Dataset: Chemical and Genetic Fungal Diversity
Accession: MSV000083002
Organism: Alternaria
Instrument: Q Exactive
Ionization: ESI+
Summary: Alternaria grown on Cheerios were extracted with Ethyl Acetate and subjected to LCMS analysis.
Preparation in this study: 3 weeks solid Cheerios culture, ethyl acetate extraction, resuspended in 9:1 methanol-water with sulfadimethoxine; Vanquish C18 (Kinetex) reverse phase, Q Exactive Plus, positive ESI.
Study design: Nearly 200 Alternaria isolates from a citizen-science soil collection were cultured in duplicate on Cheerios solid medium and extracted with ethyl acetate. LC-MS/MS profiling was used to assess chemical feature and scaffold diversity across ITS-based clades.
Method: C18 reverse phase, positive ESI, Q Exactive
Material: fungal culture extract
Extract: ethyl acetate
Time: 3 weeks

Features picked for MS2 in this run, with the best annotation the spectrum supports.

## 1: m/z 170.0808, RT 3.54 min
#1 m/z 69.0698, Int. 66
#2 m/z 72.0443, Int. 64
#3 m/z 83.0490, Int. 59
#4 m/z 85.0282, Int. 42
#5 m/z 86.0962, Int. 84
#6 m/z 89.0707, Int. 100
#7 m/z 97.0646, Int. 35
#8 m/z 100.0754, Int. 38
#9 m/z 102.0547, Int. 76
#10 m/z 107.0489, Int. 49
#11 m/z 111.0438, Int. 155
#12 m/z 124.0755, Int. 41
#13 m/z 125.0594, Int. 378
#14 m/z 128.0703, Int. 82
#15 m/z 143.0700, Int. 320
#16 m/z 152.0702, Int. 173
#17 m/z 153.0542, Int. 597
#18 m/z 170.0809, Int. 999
Composition C8H12NO3+; not identified further.
Peak formulas, by exact mass: m/z 170.0809 C8H12NO3+ precursor; m/z 153.0542 C8H9O3+; m/z 152.0702 C8H10NO2+; m/z 143.0700 C7H11O3+; m/z 128.0703 C6H10NO2+; m/z 125.0594 C7H9O2+; m/z 124.0755 C7H10NO+; m/z 111.0438 C6H7O2+; m/z 107.0489 C7H7O+; m/z 102.0547 C4H8NO2+; m/z 100.0754 C5H10NO+; m/z 97.0646 C6H9O+; m/z 86.0962 C5H12N+; m/z 85.0282 C4H5O2+; m/z 83.0490 C5H7O+; m/z 72.0443 C3H6NO+; m/z 69.0698 C5H9+

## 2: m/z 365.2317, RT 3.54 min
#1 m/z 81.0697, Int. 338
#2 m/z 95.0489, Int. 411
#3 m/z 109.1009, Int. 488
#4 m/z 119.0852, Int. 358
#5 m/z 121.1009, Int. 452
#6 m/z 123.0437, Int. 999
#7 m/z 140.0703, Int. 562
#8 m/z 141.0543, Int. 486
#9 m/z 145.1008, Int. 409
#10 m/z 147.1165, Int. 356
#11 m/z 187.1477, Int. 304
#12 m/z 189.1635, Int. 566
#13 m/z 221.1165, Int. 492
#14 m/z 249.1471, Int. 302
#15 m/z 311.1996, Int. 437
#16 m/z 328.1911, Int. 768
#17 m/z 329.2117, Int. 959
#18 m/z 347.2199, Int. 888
Likely formula C21H32O5 ([M+H]+, ion C21H33O5+).
Peak formulas, by exact mass: m/z 347.2199 C21H31O4+; m/z 311.1996 C21H27O2+; m/z 249.1471 C15H21O3+; m/z 221.1165 C13H17O3+; m/z 189.1635 C14H21+; m/z 187.1477 C14H19+; m/z 147.1165 C11H15+; m/z 145.1008 C11H13+; m/z 141.0543 C7H9O3+; m/z 123.0437 C7H7O2+; m/z 119.0852 C9H11+; m/z 109.1009 C8H13+; m/z 95.0489 C6H7O+; m/z 81.0697 C6H9+

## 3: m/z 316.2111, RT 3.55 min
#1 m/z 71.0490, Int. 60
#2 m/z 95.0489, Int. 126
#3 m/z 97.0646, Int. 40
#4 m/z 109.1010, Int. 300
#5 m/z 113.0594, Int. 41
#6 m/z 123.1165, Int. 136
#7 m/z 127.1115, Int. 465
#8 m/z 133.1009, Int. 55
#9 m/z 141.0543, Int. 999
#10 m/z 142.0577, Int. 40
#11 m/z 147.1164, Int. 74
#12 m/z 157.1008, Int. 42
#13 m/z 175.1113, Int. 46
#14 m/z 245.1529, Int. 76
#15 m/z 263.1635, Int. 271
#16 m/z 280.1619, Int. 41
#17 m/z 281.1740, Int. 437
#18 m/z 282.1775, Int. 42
Likely formula C16H26O5 ([M+NH4]+, ion C16H30NO5+).
Peak formulas, by exact mass: m/z 281.1740 C16H25O4+; m/z 263.1635 C16H23O3+; m/z 245.1529 C16H21O2+; m/z 157.1008 C12H13+; m/z 147.1164 C11H15+; m/z 141.0543 C7H9O3+; m/z 133.1009 C10H13+; m/z 127.1115 C8H15O+; m/z 123.1165 C9H15+; m/z 113.0594 C6H9O2+; m/z 109.1010 C8H13+; m/z 97.0646 C6H9O+; m/z 95.0489 C6H7O+; m/z 71.0490 C4H7O+

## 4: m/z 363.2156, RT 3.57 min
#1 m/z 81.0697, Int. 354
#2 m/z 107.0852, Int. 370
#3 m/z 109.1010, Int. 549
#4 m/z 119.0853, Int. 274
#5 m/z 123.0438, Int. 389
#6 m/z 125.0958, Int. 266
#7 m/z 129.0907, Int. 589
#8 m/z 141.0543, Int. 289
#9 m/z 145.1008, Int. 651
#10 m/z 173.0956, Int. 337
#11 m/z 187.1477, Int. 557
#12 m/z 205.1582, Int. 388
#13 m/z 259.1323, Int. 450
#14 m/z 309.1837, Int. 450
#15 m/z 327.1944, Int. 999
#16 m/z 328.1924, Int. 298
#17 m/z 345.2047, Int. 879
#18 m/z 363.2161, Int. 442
Composition C21H31O5+; not identified further.
Peak formulas, by exact mass: m/z 363.2161 C21H31O5+ precursor; m/z 345.2047 C21H29O4+; m/z 327.1944 C21H27O3+; m/z 309.1837 C21H25O2+; m/z 259.1323 C16H19O3+; m/z 205.1582 C14H21O+; m/z 187.1477 C14H19+; m/z 173.0956 C12H13O+; m/z 145.1008 C11H13+; m/z 141.0543 C7H9O3+; m/z 129.0907 C7H13O2+; m/z 125.0958 C8H13O+; m/z 123.0438 C7H7O2+; m/z 119.0853 C9H11+; m/z 109.1010 C8H13+; m/z 107.0852 C8H11+; m/z 81.0697 C6H9+

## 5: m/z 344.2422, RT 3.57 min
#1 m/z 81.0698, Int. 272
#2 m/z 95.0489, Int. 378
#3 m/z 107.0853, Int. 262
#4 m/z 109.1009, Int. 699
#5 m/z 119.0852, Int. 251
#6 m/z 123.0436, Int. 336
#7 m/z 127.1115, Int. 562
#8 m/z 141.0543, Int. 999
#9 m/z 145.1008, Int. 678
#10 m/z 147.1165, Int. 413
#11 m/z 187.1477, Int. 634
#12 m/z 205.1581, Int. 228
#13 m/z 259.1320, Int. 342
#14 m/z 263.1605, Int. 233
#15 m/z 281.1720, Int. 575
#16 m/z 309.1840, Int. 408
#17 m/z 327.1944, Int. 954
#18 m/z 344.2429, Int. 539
Composition C18H34NO5+; not identified further. Another ion of the same compound would help confirm this.
Peak formulas, by exact mass: m/z 344.2429 C18H34NO5+ precursor; m/z 187.1477 C14H19+; m/z 147.1165 C11H15+; m/z 145.1008 C11H13+; m/z 141.0543 C7H9O3+; m/z 127.1115 C8H15O+; m/z 123.0436 C7H7O2+; m/z 119.0852 C9H11+; m/z 109.1009 C8H13+; m/z 107.0853 C8H11+; m/z 95.0489 C6H7O+; m/z 81.0698 C6H9+

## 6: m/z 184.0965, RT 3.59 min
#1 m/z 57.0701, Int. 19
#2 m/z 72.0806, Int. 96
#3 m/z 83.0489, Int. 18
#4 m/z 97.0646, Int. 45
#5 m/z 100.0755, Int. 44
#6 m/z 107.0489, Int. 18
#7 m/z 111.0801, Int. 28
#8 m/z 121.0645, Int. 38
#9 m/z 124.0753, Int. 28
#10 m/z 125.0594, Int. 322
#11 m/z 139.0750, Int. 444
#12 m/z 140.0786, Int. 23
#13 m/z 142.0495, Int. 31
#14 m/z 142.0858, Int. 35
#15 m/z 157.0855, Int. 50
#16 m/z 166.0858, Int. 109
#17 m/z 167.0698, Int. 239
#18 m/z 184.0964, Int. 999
Composition C9H14NO3+; not identified further.
Peak formulas, by exact mass: m/z 184.0964 C9H14NO3+ precursor; m/z 167.0698 C9H11O3+; m/z 166.0858 C9H12NO2+; m/z 157.0855 C8H13O3+; m/z 142.0858 C7H12NO2+; m/z 142.0495 C6H8NO3+; m/z 139.0750 C8H11O2+; m/z 125.0594 C7H9O2+; m/z 124.0753 C7H10NO+; m/z 121.0645 C8H9O+; m/z 111.0801 C7H11O+; m/z 107.0489 C7H7O+; m/z 100.0755 C5H10NO+; m/z 97.0646 C6H9O+; m/z 83.0489 C5H7O+; m/z 72.0806 C4H10N+; m/z 57.0701 C4H9+

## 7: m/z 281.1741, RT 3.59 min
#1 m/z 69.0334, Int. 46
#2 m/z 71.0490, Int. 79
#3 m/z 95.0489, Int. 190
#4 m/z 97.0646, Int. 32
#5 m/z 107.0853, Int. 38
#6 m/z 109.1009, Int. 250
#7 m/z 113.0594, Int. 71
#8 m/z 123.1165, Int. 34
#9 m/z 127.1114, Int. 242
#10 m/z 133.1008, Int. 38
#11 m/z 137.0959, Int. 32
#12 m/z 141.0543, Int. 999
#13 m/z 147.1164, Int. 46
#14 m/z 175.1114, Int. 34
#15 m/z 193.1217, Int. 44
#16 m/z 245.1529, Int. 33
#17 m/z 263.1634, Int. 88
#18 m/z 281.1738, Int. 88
Composition C16H25O4+; not identified further.
Peak formulas, by exact mass: m/z 281.1738 C16H25O4+ precursor; m/z 263.1634 C16H23O3+; m/z 193.1217 C12H17O2+; m/z 147.1164 C11H15+; m/z 141.0543 C7H9O3+; m/z 127.1114 C8H15O+; m/z 113.0594 C6H9O2+; m/z 109.1009 C8H13+; m/z 95.0489 C6H7O+; m/z 71.0490 C4H7O+; m/z 69.0334 C4H5O+

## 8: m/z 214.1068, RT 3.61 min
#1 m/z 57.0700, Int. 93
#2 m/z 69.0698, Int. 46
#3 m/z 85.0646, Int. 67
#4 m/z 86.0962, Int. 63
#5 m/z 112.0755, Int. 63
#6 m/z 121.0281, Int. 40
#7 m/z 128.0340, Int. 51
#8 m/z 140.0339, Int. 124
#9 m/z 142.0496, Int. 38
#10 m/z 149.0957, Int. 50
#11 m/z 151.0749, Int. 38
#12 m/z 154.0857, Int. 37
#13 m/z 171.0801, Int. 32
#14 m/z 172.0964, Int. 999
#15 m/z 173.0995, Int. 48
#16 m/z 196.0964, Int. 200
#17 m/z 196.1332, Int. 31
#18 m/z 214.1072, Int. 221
Likely formula C10H15NO4 ([M+H]+, ion C10H16NO4+).
Peak formulas, by exact mass: m/z 214.1072 C10H16NO4+ precursor; m/z 196.0964 C10H14NO3+; m/z 172.0964 C8H14NO3+; m/z 140.0339 C6H6NO3+; m/z 128.0340 C5H6NO3+; m/z 121.0281 C7H5O2+; m/z 112.0755 C6H10NO+; m/z 86.0962 C5H12N+; m/z 85.0646 C5H9O+; m/z 69.0698 C5H9+; m/z 57.0700 C4H9+

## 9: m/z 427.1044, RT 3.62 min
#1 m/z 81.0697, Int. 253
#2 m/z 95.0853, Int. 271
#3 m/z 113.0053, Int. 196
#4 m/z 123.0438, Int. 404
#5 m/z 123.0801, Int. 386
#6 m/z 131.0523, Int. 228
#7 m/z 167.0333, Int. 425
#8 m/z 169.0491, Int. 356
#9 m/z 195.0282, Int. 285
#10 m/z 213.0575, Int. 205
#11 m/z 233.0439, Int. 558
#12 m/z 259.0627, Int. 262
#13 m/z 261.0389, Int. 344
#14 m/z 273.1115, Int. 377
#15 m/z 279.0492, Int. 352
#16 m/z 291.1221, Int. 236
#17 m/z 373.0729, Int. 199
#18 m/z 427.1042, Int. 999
Likely formula C19H22O9S ([M+H]+, ion C19H23O9S+).
Peak formulas, by exact mass: m/z 427.1042 C19H23O9S+ precursor; m/z 373.0729 C19H17O6S+; m/z 291.1221 C16H19O5+; m/z 279.0492 C13H11O7+; m/z 273.1115 C16H17O4+; m/z 261.0389 C13H9O6+; m/z 259.0627 C11H15O5S+; m/z 233.0439 C12H9O5+; m/z 213.0575 C10H13O3S+; m/z 195.0282 C9H7O5+; m/z 169.0491 C8H9O4+; m/z 167.0333 C8H7O4+; m/z 131.0523 C6H11OS+; m/z 123.0801 C8H11O+; m/z 123.0438 C7H7O2+; m/z 113.0053 C5H5OS+; m/z 95.0853 C7H11+; m/z 81.0697 C6H9+
Possible structures for C19H22O9S [M+H]+ (probability): 20% Cyclosulfoxicurvularin, CC1CCCC2C(C(=O)c3c(O)cc(O)cc3CC(=O)O1)C(O)(C(=O)O)C[S+]2[O-]; 80% something else

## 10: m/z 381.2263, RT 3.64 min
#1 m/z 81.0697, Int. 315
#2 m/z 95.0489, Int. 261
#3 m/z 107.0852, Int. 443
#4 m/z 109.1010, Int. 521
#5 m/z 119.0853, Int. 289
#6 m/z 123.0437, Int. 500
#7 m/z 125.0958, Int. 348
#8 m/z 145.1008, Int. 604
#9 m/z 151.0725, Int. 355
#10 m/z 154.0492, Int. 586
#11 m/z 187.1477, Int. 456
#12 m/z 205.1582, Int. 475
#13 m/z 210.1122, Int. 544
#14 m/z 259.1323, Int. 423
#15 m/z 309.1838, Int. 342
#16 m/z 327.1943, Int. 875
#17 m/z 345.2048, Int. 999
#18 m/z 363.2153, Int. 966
Composition C21H33O6+; not identified further. Class: Prenol lipids.
Peak formulas, by exact mass: m/z 363.2153 C21H31O5+; m/z 345.2048 C21H29O4+; m/z 327.1943 C21H27O3+; m/z 309.1838 C21H25O2+; m/z 205.1582 C14H21O+; m/z 187.1477 C14H19+; m/z 145.1008 C11H13+; m/z 125.0958 C8H13O+; m/z 123.0437 C7H7O2+; m/z 119.0853 C9H11+; m/z 109.1010 C8H13+; m/z 107.0852 C8H11+; m/z 95.0489 C6H7O+; m/z 81.0697 C6H9+

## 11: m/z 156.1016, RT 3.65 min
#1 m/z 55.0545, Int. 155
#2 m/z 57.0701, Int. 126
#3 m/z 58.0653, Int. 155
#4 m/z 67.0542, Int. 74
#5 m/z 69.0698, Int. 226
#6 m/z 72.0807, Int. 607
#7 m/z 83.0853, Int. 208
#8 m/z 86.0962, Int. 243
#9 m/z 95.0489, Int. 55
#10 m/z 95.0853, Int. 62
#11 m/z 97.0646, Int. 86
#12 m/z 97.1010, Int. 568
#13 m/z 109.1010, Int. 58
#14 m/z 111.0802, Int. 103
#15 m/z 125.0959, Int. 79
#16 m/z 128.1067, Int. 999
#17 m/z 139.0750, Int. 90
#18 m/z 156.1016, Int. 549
Composition C8H14NO2+; not identified further.
Peak formulas, by exact mass: m/z 156.1016 C8H14NO2+ precursor; m/z 139.0750 C8H11O2+; m/z 128.1067 C7H14NO+; m/z 111.0802 C7H11O+; m/z 97.1010 C7H13+; m/z 97.0646 C6H9O+; m/z 95.0853 C7H11+; m/z 95.0489 C6H7O+; m/z 86.0962 C5H12N+; m/z 83.0853 C6H11+; m/z 72.0807 C4H10N+; m/z 69.0698 C5H9+; m/z 67.0542 C5H7+; m/z 58.0653 C3H8N+; m/z 57.0701 C4H9+; m/z 55.0545 C4H7+

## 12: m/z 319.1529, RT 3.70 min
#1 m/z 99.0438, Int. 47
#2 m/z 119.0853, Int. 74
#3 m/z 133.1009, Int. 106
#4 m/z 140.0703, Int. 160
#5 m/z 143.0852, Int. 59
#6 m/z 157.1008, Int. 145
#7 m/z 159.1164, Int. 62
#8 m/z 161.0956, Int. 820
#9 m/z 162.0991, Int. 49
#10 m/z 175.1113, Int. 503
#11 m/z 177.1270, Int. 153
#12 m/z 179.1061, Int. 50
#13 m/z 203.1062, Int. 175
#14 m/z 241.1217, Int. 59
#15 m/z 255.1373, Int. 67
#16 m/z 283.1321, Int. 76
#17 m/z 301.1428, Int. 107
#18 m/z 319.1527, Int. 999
Composition C18H23O5+; not identified further.
Peak formulas, by exact mass: m/z 319.1527 C18H23O5+ precursor; m/z 301.1428 C18H21O4+; m/z 283.1321 C18H19O3+; m/z 255.1373 C17H19O2+; m/z 241.1217 C16H17O2+; m/z 203.1062 C13H15O2+; m/z 179.1061 C11H15O2+; m/z 177.1270 C12H17O+; m/z 175.1113 C12H15O+; m/z 161.0956 C11H13O+; m/z 159.1164 C12H15+; m/z 157.1008 C12H13+; m/z 143.0852 C11H11+; m/z 133.1009 C10H13+; m/z 119.0853 C9H11+; m/z 99.0438 C5H7O2+

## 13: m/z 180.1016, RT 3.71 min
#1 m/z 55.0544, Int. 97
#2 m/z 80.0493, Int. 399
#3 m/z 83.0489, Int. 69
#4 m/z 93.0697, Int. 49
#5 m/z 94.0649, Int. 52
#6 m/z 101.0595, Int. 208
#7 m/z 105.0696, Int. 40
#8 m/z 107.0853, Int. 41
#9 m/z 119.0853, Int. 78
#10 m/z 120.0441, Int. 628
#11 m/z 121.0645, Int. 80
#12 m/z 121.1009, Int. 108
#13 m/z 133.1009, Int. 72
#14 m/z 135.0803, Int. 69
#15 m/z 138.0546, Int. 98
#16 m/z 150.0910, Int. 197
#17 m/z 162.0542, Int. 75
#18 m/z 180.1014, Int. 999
Composition C10H14NO2+; not identified further.
Peak formulas, by exact mass: m/z 180.1014 C10H14NO2+ precursor; m/z 150.0910 C9H12NO+; m/z 138.0546 C7H8NO2+; m/z 135.0803 C9H11O+; m/z 121.0645 C8H9O+; m/z 120.0441 C7H6NO+; m/z 119.0853 C9H11+; m/z 107.0853 C8H11+; m/z 105.0696 C8H9+; m/z 101.0595 C5H9O2+; m/z 94.0649 C6H8N+; m/z 93.0697 C7H9+; m/z 83.0489 C5H7O+; m/z 80.0493 C5H6N+; m/z 55.0544 C4H7+

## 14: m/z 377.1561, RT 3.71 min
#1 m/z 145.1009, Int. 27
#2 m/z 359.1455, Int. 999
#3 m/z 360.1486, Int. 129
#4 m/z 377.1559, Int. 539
Likely formula C18H26O7 ([M+Na]+, ion C18H26NaO7+).
Peak formulas, by exact mass: m/z 377.1559 C18H26NaO7+ precursor; m/z 359.1455 C18H24NaO6+

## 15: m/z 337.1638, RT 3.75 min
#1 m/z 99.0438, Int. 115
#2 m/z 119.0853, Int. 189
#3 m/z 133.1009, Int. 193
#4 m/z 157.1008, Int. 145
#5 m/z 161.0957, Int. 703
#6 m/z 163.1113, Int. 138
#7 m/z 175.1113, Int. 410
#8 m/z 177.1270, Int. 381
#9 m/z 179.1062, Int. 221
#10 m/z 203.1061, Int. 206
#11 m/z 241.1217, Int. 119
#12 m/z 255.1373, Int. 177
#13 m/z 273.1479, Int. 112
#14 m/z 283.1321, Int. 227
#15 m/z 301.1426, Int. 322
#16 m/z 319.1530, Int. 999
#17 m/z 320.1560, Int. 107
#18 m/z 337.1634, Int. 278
Composition C18H25O6+; not identified further.
Peak formulas, by exact mass: m/z 337.1634 C18H25O6+ precursor; m/z 319.1530 C18H23O5+; m/z 301.1426 C18H21O4+; m/z 283.1321 C18H19O3+; m/z 273.1479 C17H21O3+; m/z 255.1373 C17H19O2+; m/z 241.1217 C16H17O2+; m/z 203.1061 C13H15O2+; m/z 179.1062 C11H15O2+; m/z 177.1270 C12H17O+; m/z 175.1113 C12H15O+; m/z 163.1113 C11H15O+; m/z 161.0957 C11H13O+; m/z 157.1008 C12H13+; m/z 133.1009 C10H13+; m/z 119.0853 C9H11+; m/z 99.0438 C5H7O2+

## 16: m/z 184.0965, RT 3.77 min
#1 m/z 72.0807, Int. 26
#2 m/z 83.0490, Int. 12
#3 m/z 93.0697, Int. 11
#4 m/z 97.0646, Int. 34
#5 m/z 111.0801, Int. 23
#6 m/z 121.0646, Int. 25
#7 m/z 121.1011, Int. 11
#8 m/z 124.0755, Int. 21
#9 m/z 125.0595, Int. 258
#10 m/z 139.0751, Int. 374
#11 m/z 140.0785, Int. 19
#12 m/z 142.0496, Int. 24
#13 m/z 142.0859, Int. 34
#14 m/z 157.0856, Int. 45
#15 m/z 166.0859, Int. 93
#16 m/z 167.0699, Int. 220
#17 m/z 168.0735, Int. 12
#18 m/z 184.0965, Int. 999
Likely formula C9H13NO3 ([M+H]+, ion C9H14NO3+).
Peak formulas, by exact mass: m/z 184.0965 C9H14NO3+ precursor; m/z 167.0699 C9H11O3+; m/z 166.0859 C9H12NO2+; m/z 157.0856 C8H13O3+; m/z 142.0859 C7H12NO2+; m/z 142.0496 C6H8NO3+; m/z 139.0751 C8H11O2+; m/z 125.0595 C7H9O2+; m/z 124.0755 C7H10NO+; m/z 121.0646 C8H9O+; m/z 111.0801 C7H11O+; m/z 97.0646 C6H9O+; m/z 72.0807 C4H10N+
Possible structures for C9H13NO3 [M+H]+ (probability): 15% 3-Aipta, CC(=O)C1=C(O)C(C(C)C)NC1=O; 85% something else

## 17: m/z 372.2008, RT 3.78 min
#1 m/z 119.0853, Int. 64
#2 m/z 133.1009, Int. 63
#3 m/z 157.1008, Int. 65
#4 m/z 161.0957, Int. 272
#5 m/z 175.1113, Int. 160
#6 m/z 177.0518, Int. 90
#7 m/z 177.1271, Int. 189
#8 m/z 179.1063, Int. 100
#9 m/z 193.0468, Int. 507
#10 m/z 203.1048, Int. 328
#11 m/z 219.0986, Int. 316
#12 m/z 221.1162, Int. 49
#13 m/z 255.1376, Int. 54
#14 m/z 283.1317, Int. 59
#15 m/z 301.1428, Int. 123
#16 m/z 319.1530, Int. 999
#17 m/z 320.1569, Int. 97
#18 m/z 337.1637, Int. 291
Likely formula C18H26O7 ([M+NH4]+, ion C18H30NO7+).
Peak formulas, by exact mass: m/z 337.1637 C18H25O6+; m/z 319.1530 C18H23O5+; m/z 301.1428 C18H21O4+; m/z 283.1317 C18H19O3+; m/z 255.1376 C17H19O2+; m/z 221.1162 C13H17O3+; m/z 179.1063 C11H15O2+; m/z 177.1271 C12H17O+; m/z 175.1113 C12H15O+; m/z 161.0957 C11H13O+; m/z 157.1008 C12H13+; m/z 133.1009 C10H13+; m/z 119.0853 C9H11+

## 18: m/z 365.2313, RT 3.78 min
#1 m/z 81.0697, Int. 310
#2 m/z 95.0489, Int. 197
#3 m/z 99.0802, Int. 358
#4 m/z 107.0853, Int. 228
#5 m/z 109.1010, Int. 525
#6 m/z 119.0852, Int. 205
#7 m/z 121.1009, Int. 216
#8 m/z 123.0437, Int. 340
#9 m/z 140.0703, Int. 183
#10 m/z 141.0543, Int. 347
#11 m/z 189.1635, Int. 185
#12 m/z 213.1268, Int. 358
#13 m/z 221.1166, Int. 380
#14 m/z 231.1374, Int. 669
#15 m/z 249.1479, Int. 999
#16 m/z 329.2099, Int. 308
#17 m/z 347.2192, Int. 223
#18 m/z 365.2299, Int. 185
Composition C21H33O5+; not identified further. Class: Prenol lipids.
Peak formulas, by exact mass: m/z 365.2299 C21H33O5+ precursor; m/z 329.2099 C21H29O3+; m/z 249.1479 C15H21O3+; m/z 231.1374 C15H19O2+; m/z 221.1166 C13H17O3+; m/z 189.1635 C14H21+; m/z 141.0543 C7H9O3+; m/z 123.0437 C7H7O2+; m/z 119.0852 C9H11+; m/z 109.1010 C8H13+; m/z 107.0853 C8H11+; m/z 99.0802 C6H11O+; m/z 95.0489 C6H7O+; m/z 81.0697 C6H9+

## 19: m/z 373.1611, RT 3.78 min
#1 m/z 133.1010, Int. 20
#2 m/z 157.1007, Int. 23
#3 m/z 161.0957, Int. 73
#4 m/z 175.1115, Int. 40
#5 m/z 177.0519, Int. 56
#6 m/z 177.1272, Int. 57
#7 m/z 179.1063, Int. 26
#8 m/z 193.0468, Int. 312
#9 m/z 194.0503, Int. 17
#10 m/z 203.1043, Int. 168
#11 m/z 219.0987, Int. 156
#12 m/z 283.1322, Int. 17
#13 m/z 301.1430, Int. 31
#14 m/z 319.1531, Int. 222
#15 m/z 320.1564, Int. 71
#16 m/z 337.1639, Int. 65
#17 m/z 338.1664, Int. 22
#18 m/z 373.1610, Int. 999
Likely formula C19H26O6 ([M+Na]+, ion C19H26NaO6+).
Peak formulas, by exact mass: m/z 373.1610 C19H26NaO6+ precursor; m/z 337.1639 C18H25O6+; m/z 319.1531 C18H23O5+; m/z 301.1430 C18H21O4+; m/z 283.1322 C18H19O3+; m/z 219.0987 C11H16NaO3+; m/z 203.1043 C11H16NaO2+; m/z 193.0468 C8H10NaO4+; m/z 179.1063 C11H15O2+; m/z 177.1272 C12H17O+; m/z 177.0519 C8H10NaO3+; m/z 175.1115 C12H15O+; m/z 161.0957 C11H13O+; m/z 157.1007 C12H13+; m/z 133.1010 C10H13+

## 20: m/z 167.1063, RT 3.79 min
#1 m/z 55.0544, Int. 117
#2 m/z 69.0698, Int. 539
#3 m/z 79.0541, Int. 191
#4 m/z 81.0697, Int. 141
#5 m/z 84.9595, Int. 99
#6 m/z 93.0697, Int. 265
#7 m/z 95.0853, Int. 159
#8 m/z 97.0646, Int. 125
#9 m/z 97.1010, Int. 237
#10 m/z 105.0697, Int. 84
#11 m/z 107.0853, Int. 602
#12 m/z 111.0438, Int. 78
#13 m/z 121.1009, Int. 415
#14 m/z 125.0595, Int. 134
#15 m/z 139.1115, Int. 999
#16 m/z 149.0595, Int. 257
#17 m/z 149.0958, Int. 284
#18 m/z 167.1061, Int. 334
Composition C10H15O2+; not identified further.
Peak formulas, by exact mass: m/z 167.1061 C10H15O2+ precursor; m/z 149.0958 C10H13O+; m/z 139.1115 C9H15O+; m/z 125.0595 C7H9O2+; m/z 111.0438 C6H7O2+; m/z 107.0853 C8H11+; m/z 105.0697 C8H9+; m/z 97.1010 C7H13+; m/z 97.0646 C6H9O+; m/z 95.0853 C7H11+; m/z 93.0697 C7H9+; m/z 81.0697 C6H9+; m/z 79.0541 C6H7+; m/z 69.0698 C5H9+; m/z 55.0544 C4H7+

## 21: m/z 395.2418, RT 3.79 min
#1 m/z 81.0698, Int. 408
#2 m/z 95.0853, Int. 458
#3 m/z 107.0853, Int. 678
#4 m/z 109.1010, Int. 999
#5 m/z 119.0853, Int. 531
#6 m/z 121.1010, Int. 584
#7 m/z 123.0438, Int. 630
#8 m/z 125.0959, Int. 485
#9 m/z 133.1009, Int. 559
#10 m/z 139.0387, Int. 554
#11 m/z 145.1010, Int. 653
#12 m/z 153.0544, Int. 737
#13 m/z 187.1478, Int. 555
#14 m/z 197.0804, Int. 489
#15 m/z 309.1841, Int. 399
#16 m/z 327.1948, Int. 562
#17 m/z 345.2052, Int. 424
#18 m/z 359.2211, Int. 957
Composition C22H35O6+; not identified further. Class: Prenol lipids.
Peak formulas, by exact mass: m/z 359.2211 C22H31O4+; m/z 345.2052 C21H29O4+; m/z 327.1948 C21H27O3+; m/z 309.1841 C21H25O2+; m/z 197.0804 C10H13O4+; m/z 187.1478 C14H19+; m/z 153.0544 C8H9O3+; m/z 145.1010 C11H13+; m/z 139.0387 C7H7O3+; m/z 133.1009 C10H13+; m/z 125.0959 C8H13O+; m/z 123.0438 C7H7O2+; m/z 119.0853 C9H11+; m/z 109.1010 C8H13+; m/z 107.0853 C8H11+; m/z 95.0853 C7H11+; m/z 81.0698 C6H9+

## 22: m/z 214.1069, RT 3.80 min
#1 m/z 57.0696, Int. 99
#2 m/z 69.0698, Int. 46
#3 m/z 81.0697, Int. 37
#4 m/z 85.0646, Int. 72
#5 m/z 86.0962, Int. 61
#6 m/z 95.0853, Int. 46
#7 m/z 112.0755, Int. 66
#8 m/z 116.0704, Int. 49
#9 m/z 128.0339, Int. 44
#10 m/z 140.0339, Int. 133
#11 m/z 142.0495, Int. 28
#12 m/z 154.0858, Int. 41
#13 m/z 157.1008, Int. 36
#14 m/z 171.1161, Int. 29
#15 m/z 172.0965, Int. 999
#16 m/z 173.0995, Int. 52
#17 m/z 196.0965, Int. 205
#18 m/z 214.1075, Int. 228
Likely formula C10H15NO4 ([M+H]+, ion C10H16NO4+).
Peak formulas, by exact mass: m/z 214.1075 C10H16NO4+ precursor; m/z 196.0965 C10H14NO3+; m/z 172.0965 C8H14NO3+; m/z 154.0858 C8H12NO2+; m/z 140.0339 C6H6NO3+; m/z 128.0339 C5H6NO3+; m/z 116.0704 C5H10NO2+; m/z 112.0755 C6H10NO+; m/z 95.0853 C7H11+; m/z 86.0962 C5H12N+; m/z 85.0646 C5H9O+; m/z 69.0698 C5H9+; m/z 57.0696 C4H9+

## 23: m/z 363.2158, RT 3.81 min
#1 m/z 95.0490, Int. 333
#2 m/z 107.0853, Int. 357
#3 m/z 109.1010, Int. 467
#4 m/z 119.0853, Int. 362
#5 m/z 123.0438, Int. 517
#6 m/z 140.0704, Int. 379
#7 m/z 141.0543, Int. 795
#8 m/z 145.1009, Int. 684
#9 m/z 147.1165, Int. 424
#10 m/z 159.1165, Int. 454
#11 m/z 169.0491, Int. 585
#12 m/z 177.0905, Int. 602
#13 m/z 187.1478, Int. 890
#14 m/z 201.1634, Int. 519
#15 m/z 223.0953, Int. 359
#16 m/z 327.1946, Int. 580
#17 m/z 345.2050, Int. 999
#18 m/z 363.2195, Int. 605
No confident match or formula.

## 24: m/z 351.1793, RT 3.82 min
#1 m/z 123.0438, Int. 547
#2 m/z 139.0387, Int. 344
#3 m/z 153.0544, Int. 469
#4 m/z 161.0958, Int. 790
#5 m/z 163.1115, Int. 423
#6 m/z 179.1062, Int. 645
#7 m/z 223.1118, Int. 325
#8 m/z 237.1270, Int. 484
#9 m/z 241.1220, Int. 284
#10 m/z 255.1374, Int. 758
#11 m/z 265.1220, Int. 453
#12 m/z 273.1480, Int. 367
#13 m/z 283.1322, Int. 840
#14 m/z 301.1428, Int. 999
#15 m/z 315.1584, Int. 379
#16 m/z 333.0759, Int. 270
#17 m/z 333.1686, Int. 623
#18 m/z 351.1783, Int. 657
Likely formula C19H26O6 ([M+H]+, ion C19H27O6+).
Peak formulas, by exact mass: m/z 351.1783 C19H27O6+ precursor; m/z 333.1686 C19H25O5+; m/z 315.1584 C19H23O4+; m/z 301.1428 C18H21O4+; m/z 283.1322 C18H19O3+; m/z 273.1480 C17H21O3+; m/z 265.1220 C18H17O2+; m/z 255.1374 C17H19O2+; m/z 241.1220 C16H17O2+; m/z 237.1270 C17H17O+; m/z 223.1118 C16H15O+; m/z 179.1062 C11H15O2+; m/z 163.1115 C11H15O+; m/z 161.0958 C11H13O+; m/z 153.0544 C8H9O3+; m/z 139.0387 C7H7O3+; m/z 123.0438 C7H7O2+
Possible structures for C19H26O6 [M+H]+ (probability): 7% COC(=O)C(C)=CCCC(C)=CCC1(CC(=O)O)CC(=O)CCC1=O; 3% C=C(CCC(=O)O)C1CCC2(C)OC3=C(CC12)C(=O)C(OC)CC3O (in silico); 90% something else

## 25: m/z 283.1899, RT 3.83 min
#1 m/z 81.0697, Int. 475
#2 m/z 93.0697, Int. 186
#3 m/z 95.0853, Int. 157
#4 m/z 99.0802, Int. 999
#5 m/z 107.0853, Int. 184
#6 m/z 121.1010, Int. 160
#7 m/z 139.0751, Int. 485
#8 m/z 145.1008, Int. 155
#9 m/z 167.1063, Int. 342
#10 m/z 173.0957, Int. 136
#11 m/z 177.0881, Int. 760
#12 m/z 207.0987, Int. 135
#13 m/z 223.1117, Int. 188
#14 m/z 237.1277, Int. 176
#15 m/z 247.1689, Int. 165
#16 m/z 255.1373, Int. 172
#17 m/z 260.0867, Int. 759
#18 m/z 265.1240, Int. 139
Composition C16H27O4+; not identified further.
Peak formulas, by exact mass: m/z 247.1689 C16H23O2+; m/z 167.1063 C10H15O2+; m/z 145.1008 C11H13+; m/z 139.0751 C8H11O2+; m/z 107.0853 C8H11+; m/z 99.0802 C6H11O+; m/z 95.0853 C7H11+; m/z 93.0697 C7H9+; m/z 81.0697 C6H9+

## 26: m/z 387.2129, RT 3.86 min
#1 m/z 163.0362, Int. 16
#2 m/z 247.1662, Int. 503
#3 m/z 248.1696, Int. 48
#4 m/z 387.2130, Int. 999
Likely formula C21H32O5 ([M+Na]+, ion C21H32NaO5+).
Peak formulas, by exact mass: m/z 387.2130 C21H32NaO5+ precursor; m/z 247.1662 C14H24NaO2+
Possible structures for C21H32O5 [M+Na]+ (probability): 22% Talarolutin B, CC1CC(=O)C2=C(O1)OC1(C)CCC3C(C)(C)C(O)CC(O)C3(C)C1C2; 11% Tricycloalternarene 6a, CC(CCC(O)C(C)(C)O)C1=CCC2(C)OC3=C(CC12)C(=O)CCC3O; 11% Tricycloalternarene E, CC(CO)CCCC(C)C1=CCC2(C)OC3=C(CC12O)C(=O)C(O)CC3; 8% Tricycloalternarene 6b, CC(CCC(O)C(C)(C)O)C1=CCC2(C)OC3=C(CC12)C(=O)C(O)CC3; 48% something else

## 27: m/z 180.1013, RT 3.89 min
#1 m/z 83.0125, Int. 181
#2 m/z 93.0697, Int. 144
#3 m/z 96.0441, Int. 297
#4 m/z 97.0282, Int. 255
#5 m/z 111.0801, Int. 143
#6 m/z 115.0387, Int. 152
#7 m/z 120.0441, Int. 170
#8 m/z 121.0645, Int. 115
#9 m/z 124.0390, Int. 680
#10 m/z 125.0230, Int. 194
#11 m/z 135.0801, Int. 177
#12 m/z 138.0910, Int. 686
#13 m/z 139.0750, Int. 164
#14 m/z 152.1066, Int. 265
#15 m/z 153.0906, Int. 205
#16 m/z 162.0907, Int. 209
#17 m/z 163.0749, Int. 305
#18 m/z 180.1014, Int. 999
Ion formula probably C10H14NO2+.
Peak formulas, by exact mass: m/z 180.1014 C10H14NO2+ precursor; m/z 163.0749 C10H11O2+; m/z 162.0907 C10H12NO+; m/z 153.0906 C9H13O2+; m/z 152.1066 C9H14NO+; m/z 139.0750 C8H11O2+; m/z 138.0910 C8H12NO+; m/z 135.0801 C9H11O+; m/z 124.0390 C6H6NO2+; m/z 121.0645 C8H9O+; m/z 120.0441 C7H6NO+; m/z 111.0801 C7H11O+; m/z 97.0282 C5H5O2+; m/z 96.0441 C5H6NO+; m/z 93.0697 C7H9+; m/z 83.0125 C4H3O2+

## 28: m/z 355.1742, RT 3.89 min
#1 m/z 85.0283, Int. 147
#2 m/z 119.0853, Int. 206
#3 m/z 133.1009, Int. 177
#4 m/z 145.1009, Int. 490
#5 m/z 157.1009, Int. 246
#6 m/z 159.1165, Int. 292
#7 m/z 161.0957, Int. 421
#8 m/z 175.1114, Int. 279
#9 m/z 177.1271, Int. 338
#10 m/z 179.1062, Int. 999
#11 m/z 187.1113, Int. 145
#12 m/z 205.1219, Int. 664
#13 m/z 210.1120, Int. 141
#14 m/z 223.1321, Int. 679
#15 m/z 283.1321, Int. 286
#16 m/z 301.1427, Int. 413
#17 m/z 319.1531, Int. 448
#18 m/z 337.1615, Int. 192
Likely formula C18H26O7 ([M+H]+, ion C18H27O7+).
Peak formulas, by exact mass: m/z 319.1531 C18H23O5+; m/z 301.1427 C18H21O4+; m/z 283.1321 C18H19O3+; m/z 223.1321 C13H19O3+; m/z 205.1219 C13H17O2+; m/z 187.1113 C13H15O+; m/z 179.1062 C11H15O2+; m/z 177.1271 C12H17O+; m/z 175.1114 C12H15O+; m/z 161.0957 C11H13O+; m/z 159.1165 C12H15+; m/z 157.1009 C12H13+; m/z 145.1009 C11H13+; m/z 133.1009 C10H13+; m/z 119.0853 C9H11+; m/z 85.0283 C4H5O2+

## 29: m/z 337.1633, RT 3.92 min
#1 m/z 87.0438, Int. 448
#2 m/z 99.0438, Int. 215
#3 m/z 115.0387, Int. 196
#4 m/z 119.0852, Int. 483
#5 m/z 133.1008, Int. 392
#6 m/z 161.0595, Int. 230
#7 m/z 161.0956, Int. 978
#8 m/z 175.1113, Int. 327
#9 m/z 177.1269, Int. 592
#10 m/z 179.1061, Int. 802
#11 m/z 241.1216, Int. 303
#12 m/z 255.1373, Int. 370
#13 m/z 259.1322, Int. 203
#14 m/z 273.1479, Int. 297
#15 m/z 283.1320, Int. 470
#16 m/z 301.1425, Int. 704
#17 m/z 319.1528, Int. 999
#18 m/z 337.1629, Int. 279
Composition C18H25O6+; not identified further.
Peak formulas, by exact mass: m/z 337.1629 C18H25O6+ precursor; m/z 319.1528 C18H23O5+; m/z 301.1425 C18H21O4+; m/z 283.1320 C18H19O3+; m/z 273.1479 C17H21O3+; m/z 259.1322 C16H19O3+; m/z 255.1373 C17H19O2+; m/z 241.1216 C16H17O2+; m/z 179.1061 C11H15O2+; m/z 177.1269 C12H17O+; m/z 175.1113 C12H15O+; m/z 161.0956 C11H13O+; m/z 161.0595 C10H9O2+; m/z 133.1008 C10H13+; m/z 119.0852 C9H11+; m/z 115.0387 C5H7O3+; m/z 99.0438 C5H7O2+; m/z 87.0438 C4H7O2+
